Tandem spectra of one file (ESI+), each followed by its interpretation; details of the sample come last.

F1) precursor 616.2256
dominant [above 25% of base peak]: 70.029 [C3H4NO+],120.081 [C8H10N+],127.050 [C5H7N2O2+],173.056 [C6H9N2O4+],235.108 [C12H15N2O3+],407.156
intermediate [5-25%]: 136.076 [C8H10NO+],145.061 [C5H9N2O3+],176.071 [C10H10NO2+],182.081 [C9H12NO3+],189.102 [C11H13N2O+],217.098 [C12H13N2O2+],389.146,435.151 [C19H23N4O8+]
Result: Ion C28H34N5O11+, likely [M+H]+ of C28H33N5O11; structure open. Estimated probability 1.00. Retention 2.7 min.
Ranked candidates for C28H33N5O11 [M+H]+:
  0.21 NC(CC(=O)O)C(=O)NCC(=O)NC(CC(=O)O)C(=O)NC(Cc1ccccc1)C(=O)NC(Cc1ccc(O)cc1)C(=O)O (in silico)
  0.79 something else

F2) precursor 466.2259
dominant [above 25% of base peak]: 122.027 [C3H8NO2S+],327.195 [C21H27O3+],345.206 [C21H29O4+]
intermediate [5-25%]: 81.034 [C5H5O+],121.065 [C8H9O+],143.086 [C11H11+],173.096 [C12H13O+],249.164 [C19H21+],267.174 [C19H23O+],273.110,297.184 [C20H25O2+],309.184 [C21H25O2+],346.209,449.199 [C24H33O6S+]
Result: Ion C24H36NO6S+, likely [M+H]+ of C24H35NO6S; structure open. Estimated probability 0.93. Retention 3.0 min.

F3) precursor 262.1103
dominant [above 25% of base peak]: 95.086 [C7H11+],141.091 [C8H13O2+]
intermediate [5-25%]: 61.040,67.055 [C5H7+],81.070 [C6H9+],96.089,122.027 [C3H8NO2S+],123.080 [C8H11O+],216.105 [C10H18NO2S+],244.100 [C11H18NO3S+],262.110 [precursor]
minor [below 5%]: 93.070 [C7H9+],130.050,132.055
Result: Ion C11H20NO4S+, likely [M+H]+ of C11H19NO4S; structure open. Estimated probability 0.93. Retention 2.9 min.

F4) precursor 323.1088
dominant [above 25% of base peak]: 75.026 [C3H7S+],192.051 [C7H14NOS2+],194.067 [C7H16NOS2+]
intermediate [5-25%]: 88.039 [C3H6NO2+],112.076 [C6H10NO+],118.032 [C4H8NOS+],120.081 [C8H10N+],130.050 [C5H8NO3+],132.065 [C5H10NO3+],146.063 [C6H12NOS+],218.067 [C9H16NOS2+],235.093 [C9H19N2OS2+],281.098 [C10H21N2O3S2+],323.110 [precursor]
Result: Ion C12H23N2O4S2+, likely [M+H]+ of C12H22N2O4S2; structure open. Estimated probability 0.99. Retention 2.4 min.
Ranked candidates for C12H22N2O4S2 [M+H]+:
  0.13 CSCCNC(=O)CC(C)SCC(NC(C)=O)C(=O)O (in silico)
  0.87 something else

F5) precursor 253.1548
dominant [above 25% of base peak]: 81.070 [C6H9+],95.085 [C7H11+],105.070 [C8H9+],133.101 [C10H13+],148.076 [C9H10NO+],149.096 [C10H13O+],171.117,175.112 [C12H15O+],177.091 [C11H13O2+],179.071 [C10H11O3+],189.127,217.122,235.133,236.038
Result: Composition C13H21N2O3+; not identified further. This ion alone may not settle the call. Estimated probability 0.92. Retention 2.7 min.

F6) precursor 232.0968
dominant [above 25% of base peak]: 91.054 [C7H7+],186.091 [C12H12NO+]
intermediate [5-25%]: 158.097 [C11H12N+],187.095
minor [below 5%]: 80.050,159.100,170.100,232.098 [precursor]
Result: Ion C13H14NO3+, likely [M+H]+ of C13H13NO3; structure open. Estimated probability 0.89. Retention 3.2 min.

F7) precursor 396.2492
dominant [above 25% of base peak]: 85.029 [C4H5O2+],133.101 [C10H13+],139.112 [C9H15O+],157.122 [C9H17O2+],203.128 [C10H19O4+],379.222 [C20H31N2O5+],396.248 [precursor]
intermediate [5-25%]: 60.081 [C3H10N+],105.070 [C8H9+],147.117 [C11H15+],175.112 [C12H15O+],185.117 [C10H17O3+],277.143 [C16H21O4+],353.243 [C19H33N2O4+]
Result: Formula only (level 4): C20H33N3O5, [M+H]+. Retention 3.1 min.

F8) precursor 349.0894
dominant [above 25% of base peak]: 107.085 [C8H11+],130.050,162.022,163.112 [C11H15O+],173.058 [C9H10NaO2+],181.011 [C6H6NaO5+],191.107 [C12H15O2+],199.021 [C6H8NaO6+],209.117 [C12H17O3+],227.128,349.090 [precursor]
intermediate [5-25%]: 122.027,149.096 [C10H13O+],181.122 [C11H17O2+]
Result: Ion C15H18NaO8+, likely [M+Na]+ of C15H18O8; structure open. Class: Organooxygen compounds. Estimated probability 0.98. Retention 3.0 min.

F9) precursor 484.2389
dominant [above 25% of base peak]: 173.132 [C13H17+],191.143 [C13H19O+],209.154 [C13H21O2+],237.148 [C14H21O3+],255.159 [C14H23O4+],273.169 [C14H25O5+]
intermediate [5-25%]: 81.070 [C6H9+],95.086 [C7H11+],123.116 [C9H15+],149.133 [C11H17+],201.128 [C14H17O+],205.013,219.138 [C14H19O2+],233.009
Result: Ion C20H38NO12+, likely [M+NH4]+ of C20H34O12; structure open. Estimated probability 0.93. Retention 3.0 min.

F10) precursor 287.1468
dominant [above 25% of base peak]: 85.029 [C4H5O2+],215.125 [C9H20NaO4+],287.146 [precursor]
intermediate [5-25%]: 86.032,87.032,95.086 [C7H11+],123.080 [C8H11O+],227.118
minor [below 5%]: 60.081,81.070 [C6H9+],96.089,187.112,215.106,233.117
Result: Ion C12H24NaO6+, likely [M+Na]+ of C12H24O6; structure open. Estimated probability 0.95. Retention 2.9 min.
Ranked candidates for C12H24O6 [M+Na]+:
  0.11 3-[2-[2-(2-propoxyethoxy)ethoxy]ethoxy]propanoic acid, CCCOCCOCCOCCOCCC(=O)O
  0.04 2-hexoxy-6-(hydroxymethyl)oxane-3,4,5-triol, CCCCCCOC1OC(CO)C(O)C(O)C1O
  0.85 something else

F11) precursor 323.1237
dominant [above 25% of base peak]: 120.081 [C8H10N+],166.086 [C9H12NO2+]
intermediate [5-25%]: 70.029 [C3H4NO+],85.028 [C4H5O2+],88.039 [C3H6NO2+],95.086 [C7H11+],97.065 [C6H9O+],122.027,123.080 [C8H11O+],130.050 [C5H8NO3+],141.091 [C8H13O2+],158.045 [C6H8NO4+],217.089,235.108 [C12H15N2O3+]
Result: Ion C15H19N2O6+, likely [M+H]+ of C15H18N2O6; structure open. Class: Carboxylic acids and derivatives. Estimated probability 0.94. Retention 2.4 min.
Ranked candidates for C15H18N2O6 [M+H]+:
  0.21 CC(=O)NC(CC(=O)O)C(=O)NC(Cc1ccccc1)C(=O)O (in silico)
  0.79 something else

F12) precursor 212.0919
dominant [above 25% of base peak]: 137.060 [C8H9O2+]
intermediate [5-25%]: 70.065 [C4H8N+]
minor [below 5%]: 81.070,86.060 [C4H8NO+],93.070,98.060,107.086,111.044,114.055,133.101,135.117,138.063,166.086,194.094
Result: Composition C10H14NO4+; not identified further. Estimated probability 0.96. Retention 3.3 min.

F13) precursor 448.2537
dominant [above 25% of base peak]: 85.028 [C4H5O2+],130.050 [C5H8NO3+],286.201 [C15H28NO4+],448.254 [precursor]
intermediate [5-25%]: 69.034 [C4H5O+],84.045 [C4H6NO+],97.101 [C7H13+],101.071,125.096 [C8H13O+],129.066,147.076,219.138 [C14H19O2+],227.128 [C12H19O4+],271.165
Result: Composition C21H38NO9+; not identified further. Estimated probability 0.99. Retention 3.0 min.

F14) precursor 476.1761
dominant [above 25% of base peak]: 165.055 [C9H9O3+],223.097 [C12H15O4+],265.107 [C14H17O5+],283.117 [C14H19O6+]
intermediate [5-25%]: 203.110,205.086 [C12H13O3+],224.100,284.120,423.128 [C20H23O10+]
minor [below 5%]: 85.028,163.075,166.057,266.111,447.347
Result: Ion C20H30NO12+, likely [M+NH4]+ of C20H26O12; structure open. Estimated probability 0.99. Retention 3.2 min.

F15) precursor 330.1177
dominant [above 25% of base peak]: 85.028 [C4H5O2+],123.080 [C8H11O+],154.086 [C8H12NO2+]
intermediate [5-25%]: 60.081 [C3H10N+],95.086 [C7H11+],114.066,151.075 [C9H11O2+],169.086 [C9H13O3+],225.112 [C12H17O4+]
minor [below 5%]: 81.070 [C6H9+],105.070 [C8H9+],144.102,155.090,229.038
Result: Ion formula probably C14H20NO8+. Estimated probability 0.75. Retention 2.4 min.

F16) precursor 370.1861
dominant [above 25% of base peak]: 85.029 [C4H5O2+],107.086 [C8H11+],144.066 [C6H10NO3+],352.176 [C18H26NO6+]
intermediate [5-25%]: 60.081 [C3H10N+],88.039 [C3H6NO2+],91.054 [C7H7+],114.066,130.065 [C9H8N+],131.085 [C10H11+],149.096 [C10H13O+],176.071 [C10H10NO2+],195.099,306.169 [C17H24NO4+]
Result: Ion C18H28NO7+, likely [M+H]+ of C18H27NO7; structure open. Estimated probability 0.79. Retention 2.8 min.

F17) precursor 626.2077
dominant [above 25% of base peak]: 189.055 [C11H9O3+],274.143 [C16H20NO3+],450.176 [C22H28NO9+]
intermediate [5-25%]: 86.097 [C5H12N+],275.146
minor [below 5%]: 85.029,112.076,123.044,147.045,161.060,170.060,171.044,190.057,626.208 [precursor]
Result: Ion C28H36NO15+, likely [M+H]+ of C28H35NO15; structure open. Estimated probability 0.96. Retention 3.1 min.

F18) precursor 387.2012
dominant [above 25% of base peak]: 119.086 [C9H11+],133.101 [C10H13+],175.148 [C13H19+]
intermediate [5-25%]: 81.070 [C6H9+],95.085 [C7H11+],99.080 [C6H11O+],135.117 [C10H15+],137.096 [C9H13O+],176.152,179.107 [C11H15O2+],193.159 [C13H21O+],211.169 [C13H23O2+]
minor [below 5%]: 85.029 [C4H5O2+],105.070 [C8H9+]
Result: Composition C19H31O8+; not identified further. May be an in-source fragment. Estimated probability 0.99. Retention 2.9 min.

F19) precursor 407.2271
dominant [above 25% of base peak]: 121.101 [C9H13+],177.164 [C13H21+],197.063,213.112 [C11H17O4+],215.074
intermediate [5-25%]: 107.085 [C8H11+],149.096 [C10H13O+],177.091 [C11H13O2+],182.039,195.101 [C11H15O3+],195.138 [C12H19O2+],195.174 [C13H23O+],213.185 [C13H25O2+],214.115
Result: Composition C19H35O9+; not identified further. This ion alone may not settle the call. Estimated probability 0.96. Retention 2.6 min.

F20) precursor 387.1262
dominant [above 25% of base peak]: 85.029 [C4H5O2+],93.070 [C7H9+],211.094 [C9H16NaO4+]
intermediate [5-25%]: 105.070 [C8H9+],107.086 [C8H11+],109.101 [C8H13+],114.066,119.085 [C9H11+],133.101 [C10H13+],135.117 [C10H15+],137.060 [C8H9O2+],147.117 [C11H15+],175.148,285.100
Result: Ion C15H24NaO10+, likely [M+Na]+ of C15H24O10; structure open. This ion alone may not settle the call. Estimated probability 0.90. Retention 2.7 min.

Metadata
Sample origin: Homo sapiens
MS platform: Q Exactive
Material: urine
Method: C18 RP-UHPLC, positive mode, Q Exactive
Study: IIN - Seed Urine Data
